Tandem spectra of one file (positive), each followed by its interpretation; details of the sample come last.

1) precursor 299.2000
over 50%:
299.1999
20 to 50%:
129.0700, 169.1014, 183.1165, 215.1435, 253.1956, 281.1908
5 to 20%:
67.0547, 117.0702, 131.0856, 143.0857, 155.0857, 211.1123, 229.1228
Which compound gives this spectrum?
Composition C20H27O2+; not identified further. Eluted at 3.9 min.
Annotated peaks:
m/z 299.1999 C20H27O2+ precursor
m/z 281.1908 C20H25O+
m/z 253.1956 C19H25+
m/z 229.1228 C15H17O2+
m/z 215.1435 C15H19O+
m/z 211.1123 C15H15O+
m/z 183.1165 C14H15+
m/z 169.1014 C13H13+
m/z 155.0857 C12H11+
m/z 143.0857 C11H11+
m/z 131.0856 C10H11+
m/z 129.0700 C10H9+
m/z 117.0702 C9H9+
m/z 67.0547 C5H7+

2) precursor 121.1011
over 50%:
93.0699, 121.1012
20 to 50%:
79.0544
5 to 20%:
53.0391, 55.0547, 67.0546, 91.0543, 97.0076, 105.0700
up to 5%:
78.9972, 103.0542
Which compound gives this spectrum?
Composition C9H13+; not identified further. Eluted at 4.1 min.
Annotated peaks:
m/z 121.1012 C9H13+ precursor
m/z 105.0700 C8H9+
m/z 93.0699 C7H9+
m/z 91.0543 C7H7+
m/z 79.0544 C6H7+
m/z 67.0546 C5H7+
m/z 55.0547 C4H7+
m/z 53.0391 C4H5+

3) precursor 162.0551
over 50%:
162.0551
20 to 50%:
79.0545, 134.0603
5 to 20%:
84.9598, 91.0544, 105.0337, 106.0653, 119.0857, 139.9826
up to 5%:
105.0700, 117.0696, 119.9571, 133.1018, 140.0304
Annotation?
Composition C9H8NO2+; not identified further. Eluted at 4.2 min.
Annotated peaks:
m/z 162.0551 C9H8NO2+ precursor
m/z 134.0603 C8H8NO+
m/z 106.0653 C7H8N+
m/z 105.0337 C7H5O+
m/z 91.0544 C7H7+
m/z 79.0545 C6H7+

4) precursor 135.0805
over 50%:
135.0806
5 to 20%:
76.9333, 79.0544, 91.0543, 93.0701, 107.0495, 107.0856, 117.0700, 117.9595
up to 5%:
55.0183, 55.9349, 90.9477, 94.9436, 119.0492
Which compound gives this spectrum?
Composition C9H11O+; not identified further. Eluted at 4.3 min.
Annotated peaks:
m/z 135.0806 C9H11O+ precursor
m/z 119.0492 C8H7O+
m/z 117.0700 C9H9+
m/z 107.0856 C8H11+
m/z 107.0495 C7H7O+
m/z 93.0701 C7H9+
m/z 91.0543 C7H7+
m/z 79.0544 C6H7+
m/z 55.0183 C3H3O+

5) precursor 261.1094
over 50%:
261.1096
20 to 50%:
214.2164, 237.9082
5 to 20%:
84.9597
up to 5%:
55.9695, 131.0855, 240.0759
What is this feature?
Unknown. Eluted at 4.3 min.

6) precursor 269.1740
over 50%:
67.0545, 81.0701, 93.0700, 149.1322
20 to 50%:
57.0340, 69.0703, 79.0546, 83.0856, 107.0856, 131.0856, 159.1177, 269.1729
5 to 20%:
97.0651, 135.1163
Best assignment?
Composition C15H25O4+; not identified further. Eluted at 4.6 min.
Annotated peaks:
m/z 269.1729 C15H25O4+ precursor
m/z 159.1177 C12H15+
m/z 149.1322 C11H17+
m/z 135.1163 C10H15+
m/z 131.0856 C10H11+
m/z 107.0856 C8H11+
m/z 97.0651 C6H9O+
m/z 93.0700 C7H9+
m/z 83.0856 C6H11+
m/z 81.0701 C6H9+
m/z 79.0546 C6H7+
m/z 69.0703 C5H9+
m/z 67.0545 C5H7+
m/z 57.0340 C3H5O+

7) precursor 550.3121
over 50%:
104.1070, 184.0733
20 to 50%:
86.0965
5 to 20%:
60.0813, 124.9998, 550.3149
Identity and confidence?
Composition C26H49NO9P+; not identified further. Likely class: Glycerophospholipids. Eluted at 4.7 min.
Annotated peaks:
m/z 550.3149 C26H49NO9P+ precursor
m/z 184.0733 C5H15NO4P+
m/z 124.9998 C2H6O4P+
m/z 104.1070 C5H14NO+
m/z 86.0965 C5H12N+
m/z 60.0813 C3H10N+

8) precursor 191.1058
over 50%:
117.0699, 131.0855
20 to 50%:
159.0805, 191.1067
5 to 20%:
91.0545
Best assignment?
Composition C12H15O2+; not identified further. Eluted at 4.7 min.
Annotated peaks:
m/z 191.1067 C12H15O2+ precursor
m/z 159.0805 C11H11O+
m/z 131.0855 C10H11+
m/z 117.0699 C9H9+
m/z 91.0545 C7H7+

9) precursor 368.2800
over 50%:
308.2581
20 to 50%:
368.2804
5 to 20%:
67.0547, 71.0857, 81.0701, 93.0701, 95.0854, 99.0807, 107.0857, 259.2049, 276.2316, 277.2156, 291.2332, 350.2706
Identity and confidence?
Composition C21H38NO4+; not identified further. Eluted at 4.8 min.
Annotated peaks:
m/z 368.2804 C21H38NO4+ precursor
m/z 350.2706 C21H36NO3+
m/z 308.2581 C19H34NO2+
m/z 291.2332 C19H31O2+
m/z 277.2156 C18H29O2+
m/z 276.2316 C18H30NO+
m/z 259.2049 C18H27O+
m/z 107.0857 C8H11+
m/z 99.0807 C6H11O+
m/z 95.0854 C7H11+
m/z 93.0701 C7H9+
m/z 81.0701 C6H9+
m/z 71.0857 C5H11+
m/z 67.0547 C5H7+

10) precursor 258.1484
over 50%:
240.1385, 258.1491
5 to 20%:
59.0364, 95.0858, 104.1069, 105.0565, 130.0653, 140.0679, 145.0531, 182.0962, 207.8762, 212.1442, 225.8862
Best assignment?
Composition C16H20NO2+; not identified further. Eluted at 4.9 min.
Annotated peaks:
m/z 258.1491 C16H20NO2+ precursor
m/z 240.1385 C16H18NO+
m/z 212.1442 C15H18N+
m/z 182.0962 C13H12N+
m/z 130.0653 C9H8N+
m/z 104.1069 C5H14NO+
m/z 95.0858 C7H11+

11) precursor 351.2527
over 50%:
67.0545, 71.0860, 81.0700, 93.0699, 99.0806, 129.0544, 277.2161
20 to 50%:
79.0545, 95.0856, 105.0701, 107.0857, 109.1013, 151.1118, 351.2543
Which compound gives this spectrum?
Composition C21H35O4+; not identified further. Eluted at 5.0 min.
Annotated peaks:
m/z 351.2543 C21H35O4+ precursor
m/z 277.2161 C18H29O2+
m/z 151.1118 C10H15O+
m/z 129.0544 C6H9O3+
m/z 109.1013 C8H13+
m/z 107.0857 C8H11+
m/z 105.0701 C8H9+
m/z 99.0806 C6H11O+
m/z 95.0856 C7H11+
m/z 93.0699 C7H9+
m/z 81.0700 C6H9+
m/z 79.0545 C6H7+
m/z 71.0860 C5H11+
m/z 67.0545 C5H7+

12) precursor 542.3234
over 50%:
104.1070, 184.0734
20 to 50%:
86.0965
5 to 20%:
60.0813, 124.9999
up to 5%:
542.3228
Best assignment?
Fragments are those of a lysophosphatidylcholine. Mass fits LPC 20:5, C28H48NO7P, as [M+H]+. The chain is known only by its carbons and double bonds. Eluted at 5.0 min.
Annotated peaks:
m/z 542.3228 C28H49NO7P+ precursor
m/z 184.0734 C5H15NO4P+
m/z 124.9999 C2H6O4P+
m/z 104.1070 C5H14NO+
m/z 86.0965 C5H12N+
m/z 60.0813 C3H10N+

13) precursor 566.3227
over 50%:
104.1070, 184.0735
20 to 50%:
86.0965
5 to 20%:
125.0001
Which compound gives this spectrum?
Composition C28H50NNaO7P+; not identified further. Likely class: Glycerophospholipids. Eluted at 5.0 min.
Annotated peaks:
m/z 104.1070 C5H14NO+
m/z 86.0965 C5H12N+

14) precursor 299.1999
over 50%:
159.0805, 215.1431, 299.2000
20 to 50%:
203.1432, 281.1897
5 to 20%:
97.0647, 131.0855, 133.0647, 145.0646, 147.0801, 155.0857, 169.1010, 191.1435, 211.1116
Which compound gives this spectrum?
Composition C20H27O2+; not identified further. Eluted at 5.1 min.
Annotated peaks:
m/z 299.2000 C20H27O2+ precursor
m/z 281.1897 C20H25O+
m/z 215.1431 C15H19O+
m/z 211.1116 C15H15O+
m/z 203.1432 C14H19O+
m/z 191.1435 C13H19O+
m/z 169.1010 C13H13+
m/z 159.0805 C11H11O+
m/z 155.0857 C12H11+
m/z 147.0801 C10H11O+
m/z 145.0646 C10H9O+
m/z 133.0647 C9H9O+
m/z 131.0855 C10H11+
m/z 97.0647 C6H9O+

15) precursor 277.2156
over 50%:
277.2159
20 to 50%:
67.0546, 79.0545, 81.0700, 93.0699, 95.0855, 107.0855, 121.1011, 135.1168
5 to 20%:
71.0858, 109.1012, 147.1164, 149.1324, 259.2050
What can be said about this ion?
Composition C18H29O2+; not identified further. Eluted at 5.1 min.
Annotated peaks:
m/z 277.2159 C18H29O2+ precursor
m/z 259.2050 C18H27O+
m/z 149.1324 C11H17+
m/z 147.1164 C11H15+
m/z 135.1168 C10H15+
m/z 121.1011 C9H13+
m/z 109.1012 C8H13+
m/z 107.0855 C8H11+
m/z 95.0855 C7H11+
m/z 93.0699 C7H9+
m/z 81.0700 C6H9+
m/z 79.0545 C6H7+
m/z 71.0858 C5H11+
m/z 67.0546 C5H7+

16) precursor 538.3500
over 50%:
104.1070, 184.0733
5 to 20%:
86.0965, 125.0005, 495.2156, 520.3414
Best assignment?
[M+H]+ of LPC 18:1;O, C26H52NO8P. Eluted at 5.1 min.
Annotated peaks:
m/z 520.3414 C26H51NO7P+
m/z 184.0733 C5H15NO4P+
m/z 125.0005 C2H6O4P+
m/z 104.1070 C5H14NO+
m/z 86.0965 C5H12N+

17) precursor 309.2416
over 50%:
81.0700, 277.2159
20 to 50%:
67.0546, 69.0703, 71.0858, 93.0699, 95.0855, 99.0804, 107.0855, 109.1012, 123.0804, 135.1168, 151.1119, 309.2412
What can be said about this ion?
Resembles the [M+H]+ spectrum of FA 18:3;O (m/z 295.2268); the precursor differs by +CH2. That gives C19H32O3 ([M+H]+). Probably one more CH2 (methylated form or homolog); the site is not known. Treat the relationship as a lead only. Eluted at 5.1 min.
Annotated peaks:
m/z 309.2412 C19H33O3+ precursor
m/z 277.2159 C18H29O2+
m/z 151.1119 C10H15O+
m/z 135.1168 C10H15+
m/z 123.0804 C8H11O+
m/z 109.1012 C8H13+
m/z 107.0855 C8H11+
m/z 99.0804 C6H11O+
m/z 95.0855 C7H11+
m/z 93.0699 C7H9+
m/z 81.0700 C6H9+
m/z 71.0858 C5H11+
m/z 69.0703 C5H9+
m/z 67.0546 C5H7+

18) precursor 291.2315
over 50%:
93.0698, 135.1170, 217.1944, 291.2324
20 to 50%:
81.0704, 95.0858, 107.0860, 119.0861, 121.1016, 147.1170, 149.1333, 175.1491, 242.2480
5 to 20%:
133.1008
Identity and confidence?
Composition C19H31O2+; not identified further. Eluted at 5.1 min.
Annotated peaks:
m/z 291.2324 C19H31O2+ precursor
m/z 217.1944 C16H25+
m/z 175.1491 C13H19+
m/z 149.1333 C11H17+
m/z 147.1170 C11H15+
m/z 135.1170 C10H15+
m/z 133.1008 C10H13+
m/z 121.1016 C9H13+
m/z 119.0861 C9H11+
m/z 107.0860 C8H11+
m/z 95.0858 C7H11+
m/z 93.0698 C7H9+
m/z 81.0704 C6H9+

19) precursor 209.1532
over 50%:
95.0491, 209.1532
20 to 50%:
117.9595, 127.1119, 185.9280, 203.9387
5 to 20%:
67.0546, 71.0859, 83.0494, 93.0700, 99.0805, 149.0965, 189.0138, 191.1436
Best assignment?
Composition C13H21O2+; not identified further. Eluted at 5.1 min.
Annotated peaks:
m/z 209.1532 C13H21O2+ precursor
m/z 191.1436 C13H19O+
m/z 149.0965 C10H13O+
m/z 127.1119 C8H15O+
m/z 99.0805 C6H11O+
m/z 95.0491 C6H7O+
m/z 93.0700 C7H9+
m/z 83.0494 C5H7O+
m/z 71.0859 C5H11+
m/z 67.0546 C5H7+

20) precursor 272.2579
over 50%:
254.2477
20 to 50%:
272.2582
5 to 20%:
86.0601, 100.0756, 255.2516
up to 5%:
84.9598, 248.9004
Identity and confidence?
Likely formula C16H33NO2 ([M+H]+, ion C16H34NO2+). Eluted at 5.1 min.
Annotated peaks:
m/z 272.2582 C16H34NO2+ precursor
m/z 254.2477 C16H32NO+
m/z 100.0756 C5H10NO+
m/z 86.0601 C4H8NO+
Possible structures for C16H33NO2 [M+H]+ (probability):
CCCCCCCCCCCCN1CCOC(O)C1 (in silico), p=0.11
none of these, p=0.89

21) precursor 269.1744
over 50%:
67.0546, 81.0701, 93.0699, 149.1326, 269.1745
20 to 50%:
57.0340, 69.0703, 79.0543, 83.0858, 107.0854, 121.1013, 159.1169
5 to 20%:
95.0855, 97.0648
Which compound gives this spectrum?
Composition C15H25O4+; not identified further. Eluted at 5.2 min.
Annotated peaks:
m/z 269.1745 C15H25O4+ precursor
m/z 159.1169 C12H15+
m/z 149.1326 C11H17+
m/z 121.1013 C9H13+
m/z 107.0854 C8H11+
m/z 97.0648 C6H9O+
m/z 95.0855 C7H11+
m/z 93.0699 C7H9+
m/z 83.0858 C6H11+
m/z 81.0701 C6H9+
m/z 79.0543 C6H7+
m/z 69.0703 C5H9+
m/z 67.0546 C5H7+
m/z 57.0340 C3H5O+

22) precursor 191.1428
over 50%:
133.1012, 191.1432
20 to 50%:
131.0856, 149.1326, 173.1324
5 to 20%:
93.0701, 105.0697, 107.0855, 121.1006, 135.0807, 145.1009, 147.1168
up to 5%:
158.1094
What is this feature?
Composition C13H19O+; not identified further. Eluted at 5.2 min.
Annotated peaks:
m/z 191.1432 C13H19O+ precursor
m/z 173.1324 C13H17+
m/z 149.1326 C11H17+
m/z 147.1168 C11H15+
m/z 145.1009 C11H13+
m/z 135.0807 C9H11O+
m/z 133.1012 C10H13+
m/z 131.0856 C10H11+
m/z 121.1006 C9H13+
m/z 107.0855 C8H11+
m/z 105.0697 C8H9+
m/z 93.0701 C7H9+

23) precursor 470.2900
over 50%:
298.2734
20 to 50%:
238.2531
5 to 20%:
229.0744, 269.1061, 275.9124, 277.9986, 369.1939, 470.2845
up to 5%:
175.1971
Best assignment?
No confident match or formula. Eluted at 5.2 min.

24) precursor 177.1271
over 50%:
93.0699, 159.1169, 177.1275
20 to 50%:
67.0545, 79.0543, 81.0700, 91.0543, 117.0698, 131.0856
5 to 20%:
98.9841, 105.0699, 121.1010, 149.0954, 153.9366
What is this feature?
Composition C12H17O+; not identified further. Eluted at 5.2 min.
Annotated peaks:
m/z 177.1275 C12H17O+ precursor
m/z 159.1169 C12H15+
m/z 149.0954 C10H13O+
m/z 131.0856 C10H11+
m/z 121.1010 C9H13+
m/z 117.0698 C9H9+
m/z 105.0699 C8H9+
m/z 93.0699 C7H9+
m/z 91.0543 C7H7+
m/z 81.0700 C6H9+
m/z 79.0543 C6H7+
m/z 67.0545 C5H7+

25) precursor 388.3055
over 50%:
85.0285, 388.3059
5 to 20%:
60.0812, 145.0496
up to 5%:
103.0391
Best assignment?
[M+H]+ of CAR 14:0;O, C21H41NO5 (rule-based lipid annotation). Eluted at 5.3 min.
Annotated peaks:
m/z 388.3059 C21H42NO5+ precursor
m/z 145.0496 C6H9O4+
m/z 103.0391 C4H7O3+
m/z 85.0285 C4H5O2+
m/z 60.0812 C3H10N+

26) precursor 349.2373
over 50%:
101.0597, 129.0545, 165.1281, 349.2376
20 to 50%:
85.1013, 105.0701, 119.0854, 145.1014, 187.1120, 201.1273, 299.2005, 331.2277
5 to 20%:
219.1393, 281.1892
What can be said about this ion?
Composition C21H33O4+; not identified further. Eluted at 5.5 min.
Annotated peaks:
m/z 349.2376 C21H33O4+ precursor
m/z 331.2277 C21H31O3+
m/z 299.2005 C20H27O2+
m/z 281.1892 C20H25O+
m/z 201.1273 C14H17O+
m/z 187.1120 C13H15O+
m/z 165.1281 C11H17O+
m/z 145.1014 C11H13+
m/z 129.0545 C6H9O3+
m/z 119.0854 C9H11+
m/z 105.0701 C8H9+
m/z 101.0597 C5H9O2+
m/z 85.1013 C6H13+

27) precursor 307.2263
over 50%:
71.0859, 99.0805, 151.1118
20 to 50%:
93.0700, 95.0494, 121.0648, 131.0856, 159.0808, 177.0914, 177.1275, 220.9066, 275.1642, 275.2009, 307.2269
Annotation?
Composition C19H31O3+; not identified further. Eluted at 5.5 min.
Annotated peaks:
m/z 307.2269 C19H31O3+ precursor
m/z 275.2009 C18H27O2+
m/z 177.1275 C12H17O+
m/z 177.0914 C11H13O2+
m/z 159.0808 C11H11O+
m/z 151.1118 C10H15O+
m/z 131.0856 C10H11+
m/z 121.0648 C8H9O+
m/z 99.0805 C6H11O+
m/z 95.0494 C6H7O+
m/z 93.0700 C7H9+
m/z 71.0859 C5H11+
Possible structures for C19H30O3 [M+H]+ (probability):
methyl 9-(5-pentylfuran-2-yl)non-8-enoate, CCCCCc1ccc(C=CCCCCCCC(=O)OC)o1, p=0.08
CCC=CCC1C(=O)C=CC1CCCCCCCC(=O)OC, p=0.04
none of these, p=0.88

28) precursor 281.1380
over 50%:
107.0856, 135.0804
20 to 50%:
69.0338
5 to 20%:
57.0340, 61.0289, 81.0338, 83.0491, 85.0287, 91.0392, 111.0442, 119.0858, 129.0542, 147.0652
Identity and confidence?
Composition C15H21O5+; not identified further. Eluted at 5.6 min.
Annotated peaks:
m/z 147.0652 C6H11O4+
m/z 135.0804 C9H11O+
m/z 129.0542 C6H9O3+
m/z 119.0858 C9H11+
m/z 111.0442 C6H7O2+
m/z 107.0856 C8H11+
m/z 91.0392 C3H7O3+
m/z 85.0287 C4H5O2+
m/z 83.0491 C5H7O+
m/z 81.0338 C5H5O+
m/z 69.0338 C4H5O+
m/z 61.0289 C2H5O2+
m/z 57.0340 C3H5O+
Possible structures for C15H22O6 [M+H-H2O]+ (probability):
Cc1ccc(C2OC(CO)C(O)C(C(O)CO)O2)cc1C, p=0.27
Cc1ccc(C2OCC(O)C(C(O)C(O)CO)O2)cc1C, p=0.09
Cc1ccc(C2OCC(O)C(C(O)C(O)CO)O2)c(C)c1, p=0.07
none of these, p=0.57

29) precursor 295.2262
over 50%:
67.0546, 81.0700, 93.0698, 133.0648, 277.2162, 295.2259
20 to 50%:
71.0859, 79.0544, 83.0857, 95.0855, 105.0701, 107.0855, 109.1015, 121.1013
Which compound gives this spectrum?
Composition C18H31O3+; not identified further. Eluted at 5.6 min.
Annotated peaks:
m/z 295.2259 C18H31O3+ precursor
m/z 277.2162 C18H29O2+
m/z 133.0648 C9H9O+
m/z 121.1013 C9H13+
m/z 109.1015 C8H13+
m/z 107.0855 C8H11+
m/z 105.0701 C8H9+
m/z 95.0855 C7H11+
m/z 93.0698 C7H9+
m/z 83.0857 C6H11+
m/z 81.0700 C6H9+
m/z 79.0544 C6H7+
m/z 71.0859 C5H11+
m/z 67.0546 C5H7+

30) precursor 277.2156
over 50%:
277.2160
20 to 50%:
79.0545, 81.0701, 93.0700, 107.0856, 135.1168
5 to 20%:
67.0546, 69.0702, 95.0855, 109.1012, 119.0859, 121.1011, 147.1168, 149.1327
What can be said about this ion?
Composition C18H29O2+; not identified further. Eluted at 5.6 min.
Annotated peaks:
m/z 277.2160 C18H29O2+ precursor
m/z 149.1327 C11H17+
m/z 147.1168 C11H15+
m/z 135.1168 C10H15+
m/z 121.1011 C9H13+
m/z 119.0859 C9H11+
m/z 109.1012 C8H13+
m/z 107.0856 C8H11+
m/z 95.0855 C7H11+
m/z 93.0700 C7H9+
m/z 81.0701 C6H9+
m/z 79.0545 C6H7+
m/z 69.0702 C5H9+
m/z 67.0546 C5H7+

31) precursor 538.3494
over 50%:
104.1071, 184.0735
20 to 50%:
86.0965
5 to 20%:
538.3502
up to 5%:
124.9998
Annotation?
[M+H]+ of LPC 18:1;O, C26H52NO8P. Eluted at 5.6 min.
Annotated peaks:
m/z 538.3502 C26H53NO8P+ precursor
m/z 184.0735 C5H15NO4P+
m/z 124.9998 C2H6O4P+
m/z 104.1071 C5H14NO+
m/z 86.0965 C5H12N+

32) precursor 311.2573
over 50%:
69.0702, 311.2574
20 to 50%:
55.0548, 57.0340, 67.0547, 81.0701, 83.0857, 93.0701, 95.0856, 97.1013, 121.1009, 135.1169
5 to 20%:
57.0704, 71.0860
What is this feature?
Composition C19H35O3+; not identified further. Likely class: Glycerolipids. Eluted at 5.7 min.
Annotated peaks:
m/z 311.2574 C19H35O3+ precursor
m/z 135.1169 C10H15+
m/z 121.1009 C9H13+
m/z 97.1013 C7H13+
m/z 95.0856 C7H11+
m/z 93.0701 C7H9+
m/z 83.0857 C6H11+
m/z 81.0701 C6H9+
m/z 71.0860 C5H11+
m/z 69.0702 C5H9+
m/z 67.0547 C5H7+
m/z 57.0704 C4H9+
m/z 57.0340 C3H5O+
m/z 55.0548 C4H7+

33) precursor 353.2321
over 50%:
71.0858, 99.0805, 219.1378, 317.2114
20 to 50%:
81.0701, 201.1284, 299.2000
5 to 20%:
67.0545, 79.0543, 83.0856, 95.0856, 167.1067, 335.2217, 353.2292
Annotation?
Composition C20H33O5+; not identified further. Eluted at 5.7 min.
Annotated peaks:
m/z 353.2292 C20H33O5+ precursor
m/z 335.2217 C20H31O4+
m/z 317.2114 C20H29O3+
m/z 299.2000 C20H27O2+
m/z 219.1378 C14H19O2+
m/z 167.1067 C10H15O2+
m/z 99.0805 C6H11O+
m/z 95.0856 C7H11+
m/z 83.0856 C6H11+
m/z 81.0701 C6H9+
m/z 79.0543 C6H7+
m/z 71.0858 C5H11+
m/z 67.0545 C5H7+

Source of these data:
Source: Mus musculus
Mass spectrometer: Q Exactive
Preparation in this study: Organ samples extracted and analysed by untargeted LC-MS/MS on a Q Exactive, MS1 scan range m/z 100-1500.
Sex: female
Material: lung
Project: ABX 3D Mouse Plates 22-28
Repository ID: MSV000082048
